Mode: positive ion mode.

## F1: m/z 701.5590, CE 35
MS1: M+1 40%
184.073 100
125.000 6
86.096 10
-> SM 34:2;O2, C39H77N2O6P, [M+H]+; sphingomyelin by its class-specific fragments. tR 8.1 min.
Peaks:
86.096 C5H12N+
125.000 C2H6O4P+
184.073 C5H15NO4P+

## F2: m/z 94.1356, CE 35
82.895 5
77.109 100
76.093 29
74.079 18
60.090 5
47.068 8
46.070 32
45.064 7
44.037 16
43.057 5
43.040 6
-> No confident match or formula. tR 8.1 min.

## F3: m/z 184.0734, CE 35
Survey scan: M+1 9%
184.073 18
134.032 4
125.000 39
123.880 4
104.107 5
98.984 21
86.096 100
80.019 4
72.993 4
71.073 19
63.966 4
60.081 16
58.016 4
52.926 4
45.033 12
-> Ion formula C5H15NO4P+; adduct and structure open. Possibly formed in the source. tR 8.1 min.
Peaks:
45.033 C2H5O+
60.081 C3H10N+
86.096 C5H12N+ loss of H3PO4
98.984 H4O4P+ loss of C5H11N
104.107 C5H14NO+ loss of HPO3
125.000 C2H6O4P+ loss of C3H9N
184.073 C5H15NO4P+ (precursor)

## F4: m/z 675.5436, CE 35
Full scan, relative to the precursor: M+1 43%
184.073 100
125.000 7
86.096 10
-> Fragments are those of a sphingomyelin. Mass fits SM 32:1;O2, C37H75N2O6P, as [M+H]+. tR 8.1 min.
Peaks:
86.096 C5H12N+
125.000 C2H6O4P+
184.073 C5H15NO4P+

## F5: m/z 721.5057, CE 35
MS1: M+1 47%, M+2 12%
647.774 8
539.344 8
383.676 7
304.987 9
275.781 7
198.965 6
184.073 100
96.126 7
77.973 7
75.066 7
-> No annotation. tR 8.1 min.

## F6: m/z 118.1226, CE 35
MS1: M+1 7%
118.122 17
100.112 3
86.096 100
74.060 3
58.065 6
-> Ion formula C6H16NO+; adduct and structure open. tR 8.1 min.
Peaks:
58.065 C3H8N+ loss of C3H8O
86.096 C5H12N+ loss of CH4O
118.122 C6H16NO+ (precursor)

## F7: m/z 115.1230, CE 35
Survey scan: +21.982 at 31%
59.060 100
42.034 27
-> Ion formula C6H15N2+; adduct and structure open. Class: Organonitrogen compounds. tR 8.2 min.
Peaks:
42.034 C2H4N+ loss of C4H11N
59.060 C2H7N2+ loss of C4H8

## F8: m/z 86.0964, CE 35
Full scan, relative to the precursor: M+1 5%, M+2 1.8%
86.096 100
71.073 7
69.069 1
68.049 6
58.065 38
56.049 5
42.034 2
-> Ion formula C5H12N+; adduct and structure open. tR 8.3 min.
Peaks:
42.034 C2H4N+ loss of C3H8
56.049 C3H6N+ loss of C2H6
58.065 C3H8N+ loss of C2H4
86.096 C5H12N+ (precursor)

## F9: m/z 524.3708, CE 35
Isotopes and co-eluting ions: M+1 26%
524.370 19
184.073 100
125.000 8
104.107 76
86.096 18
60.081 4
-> LPC 18:0, C26H54NO7P, [M+H]+; lysophosphatidylcholine by its class-specific fragments. tR 8.3 min.
Peaks:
60.081 C3H10N+
86.096 C5H12N+
104.107 C5H14NO+
125.000 C2H6O4P+
184.073 C5H15NO4P+
524.370 C26H55NO7P+ (precursor)

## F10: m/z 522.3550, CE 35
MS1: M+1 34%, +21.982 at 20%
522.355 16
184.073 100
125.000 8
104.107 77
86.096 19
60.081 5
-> [M+H]+ of LPC 18:1, C26H52NO7P (rule-based lipid annotation). tR 8.3 min.
Peaks:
60.081 C3H10N+
86.096 C5H12N+
104.107 C5H14NO+
125.000 C2H6O4P+
184.073 C5H15NO4P+
522.355 C26H53NO7P+ (precursor)

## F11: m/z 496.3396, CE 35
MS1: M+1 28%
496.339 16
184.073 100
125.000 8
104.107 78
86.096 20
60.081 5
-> lysophosphatidylcholine; LPC 16:0; C24H50NO7P; [M+H]+. tR 8.3 min.
Peaks:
60.081 C3H10N+
86.096 C5H12N+
104.107 C5H14NO+
125.000 C2H6O4P+
184.073 C5H15NO4P+
496.339 C24H51NO7P+ (precursor)

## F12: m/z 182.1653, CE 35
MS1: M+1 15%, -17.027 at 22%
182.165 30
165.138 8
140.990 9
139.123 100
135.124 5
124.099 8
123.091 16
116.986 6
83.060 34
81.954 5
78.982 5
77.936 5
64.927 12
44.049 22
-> Best ion formula, uncertain: C10H20N3+. tR 8.3 min.
Peaks:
44.049 C2H6N+
83.060 C4H7N2+ loss of C6H13N
123.091 C7H11N2+ loss of C3H9N
139.123 C8H15N2+ loss of C2H5N
165.138 C10H17N2+ loss of NH3
182.165 C10H20N3+ (precursor)

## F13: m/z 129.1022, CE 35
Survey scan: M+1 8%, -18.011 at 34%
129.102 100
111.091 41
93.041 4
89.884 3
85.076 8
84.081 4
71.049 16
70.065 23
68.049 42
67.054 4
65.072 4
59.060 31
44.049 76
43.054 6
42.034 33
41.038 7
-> C6H13N2O+; most likely C6H12N2O as [M+H]+. No structure assigned. tR 8.6 min.
Peaks:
41.038 C3H5+ loss of C3H8N2O
42.034 C2H4N+ loss of C4H9NO
43.054 C3H7+ loss of C3H6N2O
44.049 C2H6N+ loss of C4H7NO
59.060 C2H7N2+ loss of C4H6O
67.054 C5H7+ loss of CH6N2O
68.049 C4H6N+ loss of C2H7NO
70.065 C4H8N+ loss of C2H5NO
71.049 C4H7O+ loss of C2H6N2
84.081 C5H10N+ loss of CH3NO
85.076 C4H9N2+ loss of C2H4O
111.091 C6H11N2+ loss of H2O
129.102 C6H13N2O+ (precursor)
Candidates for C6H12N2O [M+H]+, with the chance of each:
CC1=NC(C)CC(O)N1 (in silico) 0.10
N-ethenyl-2-hydroxy-N'-methylpropanimidamide, C=CNC(=NC)C(C)O 0.04
something else 0.86

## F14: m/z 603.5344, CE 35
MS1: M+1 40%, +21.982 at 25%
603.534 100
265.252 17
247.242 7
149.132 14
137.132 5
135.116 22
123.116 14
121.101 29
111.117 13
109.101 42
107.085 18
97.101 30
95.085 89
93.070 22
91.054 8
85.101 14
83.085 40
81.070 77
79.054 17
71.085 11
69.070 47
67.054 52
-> C39H71O4+; most likely C39H72O5 as [M+H-H2O]+. No structure assigned. Class: Glycerolipids. tR 8.6 min.
Peaks:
67.054 C5H7+
69.070 C5H9+
71.085 C5H11+
79.054 C6H7+
81.070 C6H9+
83.085 C6H11+
85.101 C6H13+
91.054 C7H7+
93.070 C7H9+
95.085 C7H11+
97.101 C7H13+
107.085 C8H11+
109.101 C8H13+
111.117 C8H15+
121.101 C9H13+
123.116 C9H15+
135.116 C10H15+
137.132 C10H17+
149.132 C11H17+
247.242 C18H31+
265.252 C18H33O+
603.534 C39H71O4+ (precursor)

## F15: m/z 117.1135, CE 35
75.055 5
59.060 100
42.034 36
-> Ion formula C4H13N4+; adduct and structure open. tR 8.6 min.
Peaks:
42.034 C2H4N+ loss of C2H9N3
59.060 C2H7N2+ loss of C2H6N2

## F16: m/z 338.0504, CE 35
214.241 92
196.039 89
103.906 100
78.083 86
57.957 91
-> Unassigned. tR 8.6 min.

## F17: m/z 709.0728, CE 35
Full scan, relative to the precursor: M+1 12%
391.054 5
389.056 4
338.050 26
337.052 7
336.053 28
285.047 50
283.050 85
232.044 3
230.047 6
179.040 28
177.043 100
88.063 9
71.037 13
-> No annotation. tR 8.6 min.

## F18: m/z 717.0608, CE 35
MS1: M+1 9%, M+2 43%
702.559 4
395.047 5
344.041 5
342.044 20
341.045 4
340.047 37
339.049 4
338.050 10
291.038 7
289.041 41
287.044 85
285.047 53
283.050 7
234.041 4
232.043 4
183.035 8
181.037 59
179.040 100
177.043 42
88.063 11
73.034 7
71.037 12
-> Unknown. tR 8.6 min.

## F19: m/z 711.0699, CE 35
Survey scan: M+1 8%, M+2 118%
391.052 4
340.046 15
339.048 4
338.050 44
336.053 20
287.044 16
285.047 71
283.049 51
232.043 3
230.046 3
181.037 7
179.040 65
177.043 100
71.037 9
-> No annotation. tR 8.7 min.

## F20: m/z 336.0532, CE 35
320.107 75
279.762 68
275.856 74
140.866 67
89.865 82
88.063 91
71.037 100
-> Unknown. tR 8.7 min.

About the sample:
Species: Homo sapiens
MS platform: Thermo Orbitrap Fusion Lumos Tribrid
Run details: material: CAR-T cells; treatment: rapamycin (mTOR inhibitor); method: HILIC positive mode; health: leukemia, short-term responder to CD19 CAR T therapy
Data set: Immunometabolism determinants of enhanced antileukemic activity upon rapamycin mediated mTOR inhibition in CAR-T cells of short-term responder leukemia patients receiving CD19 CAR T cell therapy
